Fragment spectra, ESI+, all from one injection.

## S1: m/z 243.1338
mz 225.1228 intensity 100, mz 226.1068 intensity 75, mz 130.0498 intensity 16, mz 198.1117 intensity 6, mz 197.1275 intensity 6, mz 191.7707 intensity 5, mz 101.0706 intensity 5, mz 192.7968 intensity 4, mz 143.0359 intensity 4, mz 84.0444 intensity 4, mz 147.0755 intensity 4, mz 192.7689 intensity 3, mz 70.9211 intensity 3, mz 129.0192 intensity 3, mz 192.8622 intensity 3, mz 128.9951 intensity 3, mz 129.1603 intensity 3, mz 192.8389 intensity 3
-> C11H19N2O4+; most likely C11H18N2O4 as [M+H]+. No structure assigned. Class: Carboxylic acids and derivatives. Confidence 0.85. Elutes at 4.7 min.
Annotated peaks: 226.1068 C11H16NO4+ loss of NH3; 225.1228 C11H17N2O3+ loss of H2O; 198.1117 C10H16NO3+ loss of CH3NO; 197.1275 C10H17N2O2+ loss of CH2O2; 130.0498 C5H8NO3+ loss of C6H11NO; 101.0706 C4H9N2O+ loss of C7H10O3

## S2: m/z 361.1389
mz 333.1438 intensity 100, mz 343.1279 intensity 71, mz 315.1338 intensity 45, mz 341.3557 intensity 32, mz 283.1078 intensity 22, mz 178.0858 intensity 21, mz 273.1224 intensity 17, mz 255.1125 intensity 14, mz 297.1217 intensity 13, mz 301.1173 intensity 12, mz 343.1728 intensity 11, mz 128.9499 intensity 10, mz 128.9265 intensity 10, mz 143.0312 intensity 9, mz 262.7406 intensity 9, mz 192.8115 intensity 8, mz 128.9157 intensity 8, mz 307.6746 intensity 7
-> C18H21N2O6+; most likely C18H20N2O6 as [M+H]+. No structure assigned. Confidence 0.87. Elutes at 5.6 min.
Annotated peaks: 343.1279 C18H19N2O5+ loss of H2O; 333.1438 C17H21N2O5+ loss of CO; 315.1338 C17H19N2O4+ loss of CH2O2; 301.1173 C16H17N2O4+ loss of C2H4O2; 297.1217 C17H17N2O3+ loss of CH2O2 + H2O; 283.1078 C16H15N2O3+ loss of C2H6O3; 273.1224 C15H17N2O3+ loss of C3H4O3; 255.1125 C15H15N2O2+ loss of C3H6O4; 178.0858 C10H12NO2+ loss of C8H9NO4

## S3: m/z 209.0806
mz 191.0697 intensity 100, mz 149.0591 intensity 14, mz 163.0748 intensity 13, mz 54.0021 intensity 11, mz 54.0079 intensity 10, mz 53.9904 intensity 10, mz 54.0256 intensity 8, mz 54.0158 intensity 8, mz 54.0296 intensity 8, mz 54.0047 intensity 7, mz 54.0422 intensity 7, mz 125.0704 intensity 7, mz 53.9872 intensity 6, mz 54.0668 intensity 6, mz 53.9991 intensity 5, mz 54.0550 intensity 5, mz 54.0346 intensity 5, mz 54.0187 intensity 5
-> C11H13O4+; most likely C11H12O4 as [M+H]+. No structure assigned. Confidence 0.92. Elutes at 4.0 min.
Annotated peaks: 191.0697 C11H11O3+ loss of H2O; 163.0748 C10H11O2+ loss of CH2O2; 149.0591 C9H9O2+ loss of C2H4O2

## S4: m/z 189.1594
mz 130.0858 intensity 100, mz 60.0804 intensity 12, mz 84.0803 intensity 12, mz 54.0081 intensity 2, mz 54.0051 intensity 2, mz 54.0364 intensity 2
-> The ion is C9H21N2O2+. Class: Carboxylic acids and derivatives. Confidence 1.00. Elutes at 0.9 min.
Annotated peaks: 130.0858 C6H12NO2+ loss of C3H9N; 84.0803 C5H10N+ loss of C4H11NO2; 60.0804 C3H10N+ loss of C6H11NO2
Structure candidates for C9H20N2O2 [M]+, most likely first: Nepsilon,nepsilon,nepsilon-trimethyllysine, C[N+](C)(C)CCCCC(N)C(=O)[O-]: 43%; other: 57%

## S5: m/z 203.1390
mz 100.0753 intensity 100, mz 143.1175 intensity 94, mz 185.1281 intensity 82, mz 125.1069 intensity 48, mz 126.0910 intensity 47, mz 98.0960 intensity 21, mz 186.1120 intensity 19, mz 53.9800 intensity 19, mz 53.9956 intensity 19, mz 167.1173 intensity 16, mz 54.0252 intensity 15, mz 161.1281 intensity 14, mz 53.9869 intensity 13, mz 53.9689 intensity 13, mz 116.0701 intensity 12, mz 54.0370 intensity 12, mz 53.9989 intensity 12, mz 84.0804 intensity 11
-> C9H19N2O3+; most likely C9H18N2O3 as [M+H]+. No structure assigned. Confidence 0.81. Elutes at 1.0 min.
Annotated peaks: 186.1120 C9H16NO3+ loss of NH3; 185.1281 C9H17N2O2+ loss of H2O; 167.1173 C9H15N2O+ loss of 2 H2O; 161.1281 C7H17N2O2+ loss of C2H2O; 143.1175 C7H15N2O+ loss of C2H4O2; 126.0910 C7H12NO+ loss of C2H7NO2; 125.1069 C7H13N2+ loss of C2H6O3; 116.0701 C5H10NO2+ loss of C4H9NO; 100.0753 C5H10NO+ loss of C4H9NO2; 98.0960 C6H12N+ loss of C3H7NO3; 84.0804 C5H10N+ loss of C4H9NO3

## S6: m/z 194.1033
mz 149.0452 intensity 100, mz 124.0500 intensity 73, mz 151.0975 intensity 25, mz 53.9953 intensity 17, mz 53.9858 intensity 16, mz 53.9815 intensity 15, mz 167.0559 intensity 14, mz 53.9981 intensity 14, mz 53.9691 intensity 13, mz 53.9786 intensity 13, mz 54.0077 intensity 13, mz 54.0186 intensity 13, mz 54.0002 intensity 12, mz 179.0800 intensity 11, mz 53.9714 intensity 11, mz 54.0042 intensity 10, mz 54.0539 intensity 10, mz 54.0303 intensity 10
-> C8H12N5O+; most likely C8H11N5O as [M+H]+. No structure assigned. Class: Imidazopyrimidines. Confidence 0.99. Elutes at 1.8 min.
Annotated peaks: 179.0800 C7H9N5O+•; 151.0975 C7H11N4+ loss of HNCO; 149.0452 C6H5N4O+ loss of C2H7N; 124.0500 C5H6N3O+ loss of C3H6N2; 53.9981 C2NO+ loss of C6H12N4

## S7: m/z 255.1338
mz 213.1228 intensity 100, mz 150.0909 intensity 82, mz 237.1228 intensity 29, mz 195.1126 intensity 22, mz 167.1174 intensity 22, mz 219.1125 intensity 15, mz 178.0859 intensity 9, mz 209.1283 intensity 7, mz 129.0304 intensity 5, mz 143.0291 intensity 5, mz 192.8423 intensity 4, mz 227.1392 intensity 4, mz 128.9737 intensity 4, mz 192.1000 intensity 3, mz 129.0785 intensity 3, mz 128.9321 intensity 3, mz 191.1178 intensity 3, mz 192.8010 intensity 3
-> C12H19N2O4+; most likely C12H18N2O4 as [M+H]+. No structure assigned. Class: Carboxylic acids and derivatives. Confidence 0.88. Elutes at 5.4 min.
Annotated peaks: 237.1228 C12H17N2O3+ loss of H2O; 227.1392 C11H19N2O3+ loss of CO; 219.1125 C12H15N2O2+ loss of 2 H2O; 213.1228 C10H17N2O3+ loss of C2H2O; 209.1283 C11H17N2O2+ loss of CH2O2; 195.1126 C10H15N2O2+ loss of C2H4O2; 178.0859 C10H12NO2+ loss of C2H7NO2; 167.1174 C9H15N2O+ loss of C3H4O3; 150.0909 C9H12NO+ loss of C3H7NO3
Structure candidates for C12H18N2O4 [M+H]+, most likely first: 2-acetamido-6-(5-oxo-2H-pyrrol-1-yl)hexanoic acid, CC(=O)NC(CCCCN1CC=CC1=O)C(=O)O: 10%; CC#CC(=O)NCCCCC(NC(C)=O)C(=O)O (in silico): 6%; other: 84%

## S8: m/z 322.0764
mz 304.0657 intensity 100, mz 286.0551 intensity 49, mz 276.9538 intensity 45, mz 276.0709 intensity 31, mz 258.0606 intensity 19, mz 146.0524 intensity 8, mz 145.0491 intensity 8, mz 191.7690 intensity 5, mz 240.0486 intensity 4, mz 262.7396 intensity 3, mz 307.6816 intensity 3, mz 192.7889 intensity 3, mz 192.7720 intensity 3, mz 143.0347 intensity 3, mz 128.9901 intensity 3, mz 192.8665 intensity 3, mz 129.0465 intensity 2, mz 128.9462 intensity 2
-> C11H16NO10+; most likely C11H15NO10 as [M+H]+. No structure assigned. Class: Carboxylic acids and derivatives. Confidence 0.93. Elutes at 1.3 min.
Annotated peaks: 304.0657 C11H14NO9+ loss of H2O; 286.0551 C11H12NO8+ loss of 2 H2O; 276.0709 C10H14NO8+ loss of CH2O2; 258.0606 C10H12NO7+ loss of CH2O2 + H2O; 145.0491 C6H9O4+ loss of C5H7NO6

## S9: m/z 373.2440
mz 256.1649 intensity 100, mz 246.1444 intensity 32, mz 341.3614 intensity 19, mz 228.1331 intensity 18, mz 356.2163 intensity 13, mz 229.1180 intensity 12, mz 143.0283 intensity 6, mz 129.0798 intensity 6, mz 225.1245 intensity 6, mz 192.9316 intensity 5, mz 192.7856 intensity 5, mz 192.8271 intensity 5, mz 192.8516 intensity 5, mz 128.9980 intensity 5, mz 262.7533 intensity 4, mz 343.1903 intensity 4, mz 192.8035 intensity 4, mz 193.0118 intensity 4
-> The ion is C17H33N4O5+. Confidence 0.92. Elutes at 4.7 min.
Annotated peaks: 356.2163 C17H30N3O5+ loss of NH3; 256.1649 C12H22N3O3+ loss of C5H11NO2; 246.1444 C10H20N3O4+ loss of C7H13NO; 229.1180 C10H17N2O4+ loss of C7H16N2O; 228.1331 C10H18N3O3+ loss of C7H15NO2; 193.0118 C9H5O5+ loss of C8H28N4

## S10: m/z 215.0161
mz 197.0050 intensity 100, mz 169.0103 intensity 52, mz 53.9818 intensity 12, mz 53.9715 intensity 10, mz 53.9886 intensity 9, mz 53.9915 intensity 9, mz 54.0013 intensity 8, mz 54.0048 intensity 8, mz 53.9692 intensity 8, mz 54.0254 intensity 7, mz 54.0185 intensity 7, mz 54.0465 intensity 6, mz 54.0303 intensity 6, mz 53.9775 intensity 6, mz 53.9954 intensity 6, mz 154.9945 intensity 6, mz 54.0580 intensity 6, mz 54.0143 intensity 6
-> C6H8NaO7+; most likely C6H8O7 as [M+Na]+. No structure assigned. Confidence 0.96. Elutes at 1.1 min.
Annotated peaks: 197.0050 C6H6NaO6+ loss of H2O; 169.0103 C5H6NaO5+ loss of CH2O2; 154.9945 C4H4NaO5+ loss of C2H4O2
Structure candidates for C6H8O7 [M+Na]+, most likely first: Citric acid, O=C(O)CC(O)(CC(=O)O)C(=O)O: 10%; other: 90%

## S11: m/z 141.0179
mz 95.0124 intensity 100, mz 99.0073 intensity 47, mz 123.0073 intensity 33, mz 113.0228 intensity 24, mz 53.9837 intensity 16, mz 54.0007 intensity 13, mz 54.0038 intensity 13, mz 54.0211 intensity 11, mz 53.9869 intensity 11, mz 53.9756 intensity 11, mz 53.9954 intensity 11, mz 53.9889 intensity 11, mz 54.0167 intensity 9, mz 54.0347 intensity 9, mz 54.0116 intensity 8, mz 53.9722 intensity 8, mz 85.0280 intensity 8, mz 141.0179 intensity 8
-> The ion is C6H5O4+. Confidence 0.99. Elutes at 5.5 min.
Annotated peaks: 141.0179 C6H5O4+ (precursor); 113.0228 C5H5O3+ loss of CO; 99.0073 C4H3O3+ loss of C2H2O; 95.0124 C5H3O2+ loss of CH2O2; 85.0280 C4H5O2+ loss of C2O2

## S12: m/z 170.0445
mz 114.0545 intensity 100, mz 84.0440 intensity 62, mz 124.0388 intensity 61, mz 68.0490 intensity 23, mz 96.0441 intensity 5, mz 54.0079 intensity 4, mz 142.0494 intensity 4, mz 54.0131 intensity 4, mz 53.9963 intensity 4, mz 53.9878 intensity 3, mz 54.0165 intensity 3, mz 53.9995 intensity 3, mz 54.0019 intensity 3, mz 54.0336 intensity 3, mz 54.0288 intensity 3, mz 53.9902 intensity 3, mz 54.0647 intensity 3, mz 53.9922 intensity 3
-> The ion is C7H8NO4+. Confidence 0.98. Elutes at 5.4 min.
Annotated peaks: 124.0388 C6H6NO2+ loss of CH2O2; 114.0545 C5H8NO2+ loss of C2O2; 96.0441 C5H6NO+ loss of C2H2O3; 84.0440 C4H6NO+ loss of C3H2O3; 68.0490 C4H6N+ loss of C3H2O4

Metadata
Organism or sample type: Homo sapiens
Instrument: LTQ Orbitrap
Sample metadata: treatment: bilberry (Vaccinium myrtillus) supplement; time: 24 h; method: positive ionization, DDA, LTQ Orbitrap; material: urine
Study: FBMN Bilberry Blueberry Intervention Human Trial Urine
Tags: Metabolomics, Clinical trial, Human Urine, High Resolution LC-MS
